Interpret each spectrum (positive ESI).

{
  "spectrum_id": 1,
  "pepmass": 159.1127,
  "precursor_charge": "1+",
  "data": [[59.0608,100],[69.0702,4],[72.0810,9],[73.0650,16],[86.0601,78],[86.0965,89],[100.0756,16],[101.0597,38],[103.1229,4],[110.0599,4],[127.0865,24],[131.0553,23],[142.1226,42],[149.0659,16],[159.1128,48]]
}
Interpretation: C7H15N2O2+; most likely C7H14N2O2 as [M+H]+. No structure assigned. RT = 0.4 min.
Assigned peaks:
59.0608 C2H7N2+
69.0702 C5H9+ (C2H6N2O2 lost)
72.0810 C4H10N+ (C3H5NO2 lost)
73.0650 C4H9O+ (C3H6N2O lost)
86.0601 C4H8NO+ (C3H7NO lost)
86.0965 C5H12N+ (C2H3NO2 lost)
100.0756 C5H10NO+ (C2H5NO lost)
101.0597 C5H9O2+ (C2H6N2 lost)
103.1229 C5H15N2+ (C2O2 lost)
110.0599 C6H8NO+ (CH7NO lost)
127.0865 C6H11N2O+ (CH4O lost)
159.1128 C7H15N2O2+ (precursor)

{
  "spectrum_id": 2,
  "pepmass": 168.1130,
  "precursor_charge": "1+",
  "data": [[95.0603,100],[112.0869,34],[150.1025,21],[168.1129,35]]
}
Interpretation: C8H13N3O, [M+H]+, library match (level 2). SMILES CCC(=O)NCCc1c[nH]cn1 A positional isomer or stereoisomer could give the same spectrum. RT = 0.4 min.
Assigned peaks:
95.0603 C5H7N2+ (C3H7NO lost)
112.0869 C5H10N3+ (C3H4O lost)
150.1025 C8H12N3+ (H2O lost)
168.1129 C8H14N3O+ (precursor)

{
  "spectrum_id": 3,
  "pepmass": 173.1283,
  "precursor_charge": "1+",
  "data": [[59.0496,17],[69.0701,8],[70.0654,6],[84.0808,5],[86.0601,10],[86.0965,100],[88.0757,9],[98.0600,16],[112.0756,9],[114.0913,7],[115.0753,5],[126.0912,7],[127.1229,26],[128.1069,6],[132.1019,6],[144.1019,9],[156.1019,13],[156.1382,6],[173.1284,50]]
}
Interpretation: C8H17N2O2+; most likely C8H16N2O2 as [M+H]+. No structure assigned. RT = 0.6 min.
Assigned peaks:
59.0496 C3H7O+
69.0701 C5H9+
70.0654 C4H8N+
84.0808 C5H10N+ (C3H7NO2 lost)
86.0601 C4H8NO+ (C4H9NO lost)
86.0965 C5H12N+ (C3H5NO2 lost)
88.0757 C4H10NO+ (C4H7NO lost)
98.0600 C5H8NO+ (C3H9NO lost)
112.0756 C6H10NO+ (C2H7NO lost)
114.0913 C6H12NO+ (C2H5NO lost)
115.0753 C6H11O2+ (C2H6N2 lost)
126.0912 C7H12NO+ (CH5NO lost)
127.1229 C7H15N2+ (CH2O2 lost)
128.1069 C7H14NO+ (CH3NO lost)
132.1019 C6H14NO2+ (C2H3N lost)
144.1019 C7H14NO2+ (CH3N lost)
156.1019 C8H14NO2+ (NH3 lost)
173.1284 C8H17N2O2+ (precursor)

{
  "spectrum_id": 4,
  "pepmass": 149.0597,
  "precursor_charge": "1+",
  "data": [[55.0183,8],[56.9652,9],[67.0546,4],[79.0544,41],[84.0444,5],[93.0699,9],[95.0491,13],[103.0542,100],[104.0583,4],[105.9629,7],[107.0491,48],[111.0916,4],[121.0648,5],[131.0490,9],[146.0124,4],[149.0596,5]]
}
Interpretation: C9H9O2+; most likely C9H8O2 as [M+H]+. No structure assigned. RT = 0.5 min.
Assigned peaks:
55.0183 C3H3O+ (C6H6O lost)
67.0546 C5H7+ (C4H2O2 lost)
79.0544 C6H7+ (C3H2O2 lost)
93.0699 C7H9+ (C2O2 lost)
95.0491 C6H7O+ (C3H2O lost)
103.0542 C8H7+ (CH2O2 lost)
107.0491 C7H7O+ (C2H2O lost)
121.0648 C8H9O+ (CO lost)
131.0490 C9H7O+ (H2O lost)
149.0596 C9H9O2+ (precursor)

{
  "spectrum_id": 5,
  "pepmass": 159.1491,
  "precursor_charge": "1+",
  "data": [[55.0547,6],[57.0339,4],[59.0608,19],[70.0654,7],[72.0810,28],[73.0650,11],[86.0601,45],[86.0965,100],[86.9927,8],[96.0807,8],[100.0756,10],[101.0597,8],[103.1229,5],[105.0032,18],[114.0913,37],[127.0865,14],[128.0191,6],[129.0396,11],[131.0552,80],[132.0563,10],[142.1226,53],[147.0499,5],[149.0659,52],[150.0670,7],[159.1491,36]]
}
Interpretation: Composition C8H19N2O+; not identified further. RT = 0.3 min.
Assigned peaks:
55.0547 C4H7+
57.0339 C3H5O+
59.0608 C2H7N2+
70.0654 C4H8N+ (C4H11NO lost)
72.0810 C4H10N+ (C4H9NO lost)
73.0650 C4H9O+ (C4H10N2 lost)
86.0601 C4H8NO+ (C4H11N lost)
86.0965 C5H12N+ (C3H7NO lost)
96.0807 C6H10N+ (C2H9NO lost)
100.0756 C5H10NO+ (C3H9N lost)
103.1229 C5H15N2+ (C3H4O lost)
114.0913 C6H12NO+ (C2H7N lost)
142.1226 C8H16NO+ (NH3 lost)
159.1491 C8H19N2O+ (precursor)

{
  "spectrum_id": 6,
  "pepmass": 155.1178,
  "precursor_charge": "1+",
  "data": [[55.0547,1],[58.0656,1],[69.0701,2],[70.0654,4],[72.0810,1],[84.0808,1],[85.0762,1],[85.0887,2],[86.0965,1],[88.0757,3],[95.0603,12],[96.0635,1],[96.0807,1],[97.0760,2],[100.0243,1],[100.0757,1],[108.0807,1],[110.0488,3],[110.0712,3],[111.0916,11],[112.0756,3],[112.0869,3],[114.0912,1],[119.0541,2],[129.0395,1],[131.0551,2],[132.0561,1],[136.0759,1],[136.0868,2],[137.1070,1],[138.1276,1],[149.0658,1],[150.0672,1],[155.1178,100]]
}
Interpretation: Composition C8H15N2O+; not identified further. RT = 0.4 min.
Assigned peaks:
55.0547 C4H7+
58.0656 C3H8N+ (C5H7NO lost)
69.0701 C5H9+ (C3H6N2O lost)
70.0654 C4H8N+ (C4H7NO lost)
72.0810 C4H10N+ (C4H5NO lost)
84.0808 C5H10N+ (C3H5NO lost)
85.0762 C4H9N2+ (C4H6O lost)
86.0965 C5H12N+ (C3H3NO lost)
88.0757 C4H10NO+ (C4H5N lost)
95.0603 C5H7N2+ (C3H8O lost)
96.0807 C6H10N+ (C2H5NO lost)
97.0760 C5H9N2+ (C3H6O lost)
100.0757 C5H10NO+ (C3H5N lost)
108.0807 C7H10N+ (CH5NO lost)
111.0916 C6H11N2+ (C2H4O lost)
112.0756 C6H10NO+ (C2H5N lost)
137.1070 C8H13N2+ (H2O lost)
155.1178 C8H15N2O+ (precursor)

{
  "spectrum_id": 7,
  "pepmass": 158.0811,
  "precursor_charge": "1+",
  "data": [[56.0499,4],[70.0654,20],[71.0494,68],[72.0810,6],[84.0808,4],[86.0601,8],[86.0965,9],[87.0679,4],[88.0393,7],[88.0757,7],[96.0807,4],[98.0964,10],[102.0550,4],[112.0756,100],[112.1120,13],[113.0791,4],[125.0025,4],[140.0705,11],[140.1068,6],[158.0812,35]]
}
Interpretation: Composition C7H12NO3+; not identified further. RT = 0.6 min.
Assigned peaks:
56.0499 C3H6N+
70.0654 C4H8N+ (C3H4O3 lost)
71.0494 C4H7O+ (C3H5NO2 lost)
72.0810 C4H10N+ (C3H2O3 lost)
84.0808 C5H10N+ (C2H2O3 lost)
86.0601 C4H8NO+ (C3H4O2 lost)
86.0965 C5H12N+ (C2O3 lost)
88.0393 C3H6NO2+ (C4H6O lost)
88.0757 C4H10NO+ (C3H2O2 lost)
96.0807 C6H10N+ (CH2O3 lost)
102.0550 C4H8NO2+ (C3H4O lost)
112.0756 C6H10NO+ (CH2O2 lost)
140.0705 C7H10NO2+ (H2O lost)
158.0812 C7H12NO3+ (precursor)

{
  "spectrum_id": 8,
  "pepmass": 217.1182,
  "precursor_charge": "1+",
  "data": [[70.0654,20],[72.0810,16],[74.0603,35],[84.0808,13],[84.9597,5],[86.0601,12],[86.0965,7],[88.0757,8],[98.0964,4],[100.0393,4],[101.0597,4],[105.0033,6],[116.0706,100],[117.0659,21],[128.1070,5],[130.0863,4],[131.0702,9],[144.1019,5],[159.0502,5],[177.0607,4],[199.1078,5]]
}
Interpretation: C9H17N2O4+; most likely C9H16N2O4 as [M+H]+. No structure assigned. Likely class: Carboxylic acids and derivatives. RT = 0.4 min.
Ranked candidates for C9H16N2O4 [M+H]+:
H-thr-pro-oh, CC(O)C(N)C(=O)N1CCCC1C(=O)O: 0.44
something else: 0.56
Assigned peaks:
70.0654 C4H8N+
72.0810 C4H10N+
74.0603 C3H8NO+
84.0808 C5H10N+
86.0601 C4H8NO+
86.0965 C5H12N+
88.0757 C4H10NO+
98.0964 C6H12N+
100.0393 C4H6NO2+
101.0597 C5H9O2+
116.0706 C5H10NO2+
117.0659 C4H9N2O2+
128.1070 C7H14NO+ (C2H3NO3 lost)
130.0863 C6H12NO2+ (C3H5NO2 lost)
131.0702 C6H11O3+ (C3H6N2O lost)
144.1019 C7H14NO2+ (C2H3NO2 lost)
199.1078 C9H15N2O3+ (H2O lost)

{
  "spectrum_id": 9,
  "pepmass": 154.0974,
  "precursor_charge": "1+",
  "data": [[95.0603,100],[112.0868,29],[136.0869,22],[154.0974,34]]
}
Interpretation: Composition C7H12N3O+; not identified further. RT = 0.3 min.
Assigned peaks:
95.0603 C5H7N2+ (C2H5NO lost)
112.0868 C5H10N3+ (C2H2O lost)
136.0869 C7H10N3+ (H2O lost)
154.0974 C7H12N3O+ (precursor)

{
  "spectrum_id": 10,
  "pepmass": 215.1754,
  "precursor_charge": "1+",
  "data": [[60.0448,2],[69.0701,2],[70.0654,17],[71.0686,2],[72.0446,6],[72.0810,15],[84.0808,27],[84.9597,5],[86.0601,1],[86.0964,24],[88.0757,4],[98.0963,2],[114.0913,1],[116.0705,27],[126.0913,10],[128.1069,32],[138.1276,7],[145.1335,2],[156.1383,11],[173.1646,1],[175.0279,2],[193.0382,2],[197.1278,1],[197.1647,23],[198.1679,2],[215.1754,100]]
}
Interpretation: C11H23N2O2+; most likely C11H22N2O2 as [M+H]+. No structure assigned. Likely class: Carboxylic acids and derivatives. RT = 0.4 min.
Ranked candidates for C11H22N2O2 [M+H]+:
CCCC(=O)NCCCCCNC(C)=O (in silico): 0.09
CC(=O)NCCCCCNC(C)C(C)=O (in silico): 0.03
something else: 0.88
Assigned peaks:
60.0448 C2H6NO+
69.0701 C5H9+
70.0654 C4H8N+
72.0446 C3H6NO+
72.0810 C4H10N+
84.0808 C5H10N+
86.0601 C4H8NO+
86.0964 C5H12N+
88.0757 C4H10NO+
98.0963 C6H12N+
114.0913 C6H12NO+
116.0705 C5H10NO2+ (C6H13N lost)
126.0913 C7H12NO+ (C4H11NO lost)
128.1069 C7H14NO+ (C4H9NO lost)
138.1276 C9H16N+ (C2H7NO2 lost)
145.1335 C7H17N2O+ (C4H6O lost)
156.1383 C9H18NO+ (C2H5NO lost)
173.1646 C9H21N2O+ (C2H2O lost)
197.1647 C11H21N2O+ (H2O lost)
215.1754 C11H23N2O2+ (precursor)

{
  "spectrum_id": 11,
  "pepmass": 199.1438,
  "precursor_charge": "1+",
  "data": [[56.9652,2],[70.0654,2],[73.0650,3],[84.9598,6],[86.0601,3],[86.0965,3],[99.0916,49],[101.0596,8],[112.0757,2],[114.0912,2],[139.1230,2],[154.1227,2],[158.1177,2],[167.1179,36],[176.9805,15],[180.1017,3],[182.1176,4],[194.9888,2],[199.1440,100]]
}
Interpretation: Composition C10H19N2O2+; not identified further. RT = 0.8 min.
Assigned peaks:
70.0654 C4H8N+
73.0650 C4H9O+
86.0601 C4H8NO+
86.0965 C5H12N+
99.0916 C5H11N2+
101.0596 C5H9O2+ (C5H10N2 lost)
112.0757 C6H10NO+ (C4H9NO lost)
114.0912 C6H12NO+ (C4H7NO lost)
139.1230 C8H15N2+ (C2H4O2 lost)
154.1227 C9H16NO+ (CH3NO lost)
158.1177 C8H16NO2+ (C2H3N lost)
167.1179 C9H15N2O+ (CH4O lost)
182.1176 C10H16NO2+ (NH3 lost)
199.1440 C10H19N2O2+ (precursor)

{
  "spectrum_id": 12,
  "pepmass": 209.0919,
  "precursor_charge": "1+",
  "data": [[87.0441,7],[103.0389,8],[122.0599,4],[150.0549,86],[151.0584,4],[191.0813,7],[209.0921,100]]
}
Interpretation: C10H13N2O3+; most likely C10H12N2O3 as [M+H]+. No structure assigned. RT = 0.4 min.
Assigned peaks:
87.0441 C4H7O2+
103.0389 C4H7O3+
122.0599 C7H8NO+ (C3H5NO2 lost)
150.0549 C8H8NO2+ (C2H5NO lost)
191.0813 C10H11N2O2+ (H2O lost)
209.0921 C10H13N2O3+ (precursor)

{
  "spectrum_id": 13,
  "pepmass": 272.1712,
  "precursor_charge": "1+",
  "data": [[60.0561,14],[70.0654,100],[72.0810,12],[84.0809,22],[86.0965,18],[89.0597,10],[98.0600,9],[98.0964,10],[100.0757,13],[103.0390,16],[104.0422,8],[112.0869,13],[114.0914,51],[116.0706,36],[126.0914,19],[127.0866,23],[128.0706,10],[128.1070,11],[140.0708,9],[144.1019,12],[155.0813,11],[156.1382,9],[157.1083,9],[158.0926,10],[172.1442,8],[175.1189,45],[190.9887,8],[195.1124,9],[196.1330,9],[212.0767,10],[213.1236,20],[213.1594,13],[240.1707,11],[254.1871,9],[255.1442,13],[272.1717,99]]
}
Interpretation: C11H22N5O3+; most likely C11H21N5O3 as [M+H]+. No structure assigned. Likely class: Carboxylic acids and derivatives. RT = 0.4 min.
Ranked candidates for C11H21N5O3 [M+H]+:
NC(N)=NCCCC(N)C(=O)N1CCCC1C(=O)O: 0.24
Prolylarginine, N=C(N)NCCCC(NC(=O)C1CCCN1)C(=O)O: 0.09
something else: 0.67
Assigned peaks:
70.0654 C4H8N+
72.0810 C4H10N+
84.0809 C5H10N+
86.0965 C5H12N+
98.0600 C5H8NO+
98.0964 C6H12N+
100.0757 C5H10NO+
103.0390 C4H7O3+
112.0869 C5H10N3+
114.0914 C6H12NO+
116.0706 C5H10NO2+
126.0914 C7H12NO+
127.0866 C6H11N2O+
128.0706 C6H10NO2+
128.1070 C7H14NO+
140.0708 C7H10NO2+
144.1019 C7H14NO2+
155.0813 C7H11N2O2+
156.1382 C9H18NO+
157.1083 C6H13N4O+
158.0926 C6H12N3O2+
172.1442 C8H18N3O+
175.1189 C6H15N4O2+ (C5H7NO lost)
195.1124 C10H15N2O2+ (CH7N3O lost)
213.1236 C10H17N2O3+ (CH5N3 lost)
255.1442 C11H19N4O3+ (NH3 lost)
272.1717 C11H22N5O3+ (precursor)

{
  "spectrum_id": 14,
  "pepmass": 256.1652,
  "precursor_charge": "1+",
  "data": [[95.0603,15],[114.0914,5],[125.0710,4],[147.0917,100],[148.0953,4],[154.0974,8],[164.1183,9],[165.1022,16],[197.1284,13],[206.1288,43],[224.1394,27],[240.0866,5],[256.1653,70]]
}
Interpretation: C12H22N3O3+; most likely C12H21N3O3 as [M+H]+. No structure assigned. RT = 0.4 min.
Assigned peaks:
95.0603 C5H7N2+
114.0914 C6H12NO+
125.0710 C6H9N2O+
147.0917 C9H11N2+
154.0974 C7H12N3O+
164.1183 C9H14N3+ (C3H8O3 lost)
165.1022 C9H13N2O+ (C3H9NO2 lost)
197.1284 C10H17N2O2+ (C2H5NO lost)
206.1288 C11H16N3O+ (CH6O2 lost)
224.1394 C11H18N3O2+ (CH4O lost)
256.1653 C12H22N3O3+ (precursor)

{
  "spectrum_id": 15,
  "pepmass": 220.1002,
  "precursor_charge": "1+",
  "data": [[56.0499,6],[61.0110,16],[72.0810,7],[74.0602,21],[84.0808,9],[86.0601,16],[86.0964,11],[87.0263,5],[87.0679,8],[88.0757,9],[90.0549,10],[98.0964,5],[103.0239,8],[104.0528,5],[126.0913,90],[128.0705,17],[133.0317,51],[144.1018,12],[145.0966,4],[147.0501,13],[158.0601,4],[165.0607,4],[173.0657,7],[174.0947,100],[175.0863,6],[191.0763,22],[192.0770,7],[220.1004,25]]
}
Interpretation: C9H18NO3S+; most likely C9H17NO3S as [M+H]+. No structure assigned. Likely class: Carboxylic acids and derivatives. RT = 0.4 min.
Ranked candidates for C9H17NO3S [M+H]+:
CSCCC(NC(C)C(C)=O)C(=O)O (in silico): 0.10
2-(2-methylpropanoylamino)-4-methylsulfanylbutanoic acid, CSCCC(NC(=O)C(C)C)C(=O)O (in silico): 0.03
something else: 0.87
Assigned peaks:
56.0499 C3H6N+
61.0110 C2H5S+
72.0810 C4H10N+
74.0602 C3H8NO+
84.0808 C5H10N+
86.0601 C4H8NO+
86.0964 C5H12N+
87.0263 C4H7S+
88.0757 C4H10NO+
90.0549 C3H8NO2+
98.0964 C6H12N+
104.0528 C4H10NS+
126.0913 C7H12NO+ (C2H6O2S lost)
128.0705 C6H10NO2+ (C3H8OS lost)
133.0317 C5H9O2S+ (C4H9NO lost)
144.1018 C7H14NO2+ (C2H4OS lost)
174.0947 C8H16NOS+ (CH2O2 lost)
220.1004 C9H18NO3S+ (precursor)

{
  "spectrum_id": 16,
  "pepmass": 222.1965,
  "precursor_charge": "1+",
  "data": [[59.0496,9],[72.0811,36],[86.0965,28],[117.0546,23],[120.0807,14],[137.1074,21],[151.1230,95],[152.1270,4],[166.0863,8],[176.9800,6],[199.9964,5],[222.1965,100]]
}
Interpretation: Composition C13H24N3+; not identified further. RT = 0.9 min.
Assigned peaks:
72.0811 C4H10N+
86.0965 C5H12N+
120.0807 C8H10N+
137.1074 C8H13N2+ (C5H11N lost)
151.1230 C9H15N2+ (C4H9N lost)
222.1965 C13H24N3+ (precursor)

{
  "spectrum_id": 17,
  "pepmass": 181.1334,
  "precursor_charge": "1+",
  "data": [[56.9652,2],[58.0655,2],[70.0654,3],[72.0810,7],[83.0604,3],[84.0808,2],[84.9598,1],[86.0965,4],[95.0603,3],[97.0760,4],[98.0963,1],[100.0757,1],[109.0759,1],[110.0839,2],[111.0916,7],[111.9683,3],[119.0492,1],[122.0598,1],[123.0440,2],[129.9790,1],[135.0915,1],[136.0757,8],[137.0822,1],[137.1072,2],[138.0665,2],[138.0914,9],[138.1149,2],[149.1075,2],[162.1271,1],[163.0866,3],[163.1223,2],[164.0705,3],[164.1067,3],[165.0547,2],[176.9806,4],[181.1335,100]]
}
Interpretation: Composition C10H17N2O+; not identified further. RT = 0.6 min.
Assigned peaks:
58.0655 C3H8N+
70.0654 C4H8N+
72.0810 C4H10N+
83.0604 C4H7N2+ (C6H10O lost)
84.0808 C5H10N+ (C5H7NO lost)
86.0965 C5H12N+ (C5H5NO lost)
95.0603 C5H7N2+ (C5H10O lost)
97.0760 C5H9N2+ (C5H8O lost)
98.0963 C6H12N+ (C4H5NO lost)
100.0757 C5H10NO+ (C5H7N lost)
109.0759 C6H9N2+ (C4H8O lost)
111.0916 C6H11N2+ (C4H6O lost)
122.0598 C7H8NO+ (C3H9N lost)
135.0915 C8H11N2+ (C2H6O lost)
136.0757 C8H10NO+ (C2H7N lost)
137.1072 C8H13N2+ (C2H4O lost)
138.0914 C8H12NO+ (C2H5N lost)
149.1075 C9H13N2+ (CH4O lost)
163.1223 C10H15N2+ (H2O lost)
164.1067 C10H14NO+ (NH3 lost)
181.1335 C10H17N2O+ (precursor)

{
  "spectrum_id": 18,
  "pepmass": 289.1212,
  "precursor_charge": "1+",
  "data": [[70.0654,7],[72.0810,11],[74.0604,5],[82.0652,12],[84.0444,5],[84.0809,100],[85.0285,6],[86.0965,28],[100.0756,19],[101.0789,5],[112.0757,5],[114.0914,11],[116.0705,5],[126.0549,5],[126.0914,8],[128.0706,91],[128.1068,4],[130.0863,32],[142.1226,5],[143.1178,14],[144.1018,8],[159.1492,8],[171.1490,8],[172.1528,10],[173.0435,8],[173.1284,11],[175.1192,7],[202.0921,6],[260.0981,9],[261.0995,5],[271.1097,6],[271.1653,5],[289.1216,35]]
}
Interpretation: Best ion formula, uncertain: C12H21N2O4S+. Another ion of the same compound would help confirm this. RT = 0.5 min.
Assigned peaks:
70.0654 C4H8N+
72.0810 C4H10N+
74.0604 C3H8NO+
82.0652 C5H8N+
84.0444 C4H6NO+
84.0809 C5H10N+
85.0285 C4H5O2+
86.0965 C5H12N+
100.0756 C5H10NO+
112.0757 C6H10NO+
114.0914 C6H12NO+
116.0705 C5H10NO2+
126.0549 C6H8NO2+
126.0914 C7H12NO+
128.0706 C6H10NO2+
128.1068 C7H14NO+
130.0863 C6H12NO2+
142.1226 C8H16NO+
143.1178 C7H15N2O+
144.1018 C7H14NO2+
159.1492 C8H19N2O+
171.1490 C9H19N2O+
173.1284 C8H17N2O2+
289.1216 C12H21N2O4S+ (precursor)

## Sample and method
Organism: Homo sapiens
Acquired on: Q Exactive
Study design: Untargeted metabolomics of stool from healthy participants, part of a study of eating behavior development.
Material: stool
Clinical group: healthy
Method: C18 RP-UHPLC, Q Exactive, positive mode
Extract: ethanol-water (9:1)
Dataset: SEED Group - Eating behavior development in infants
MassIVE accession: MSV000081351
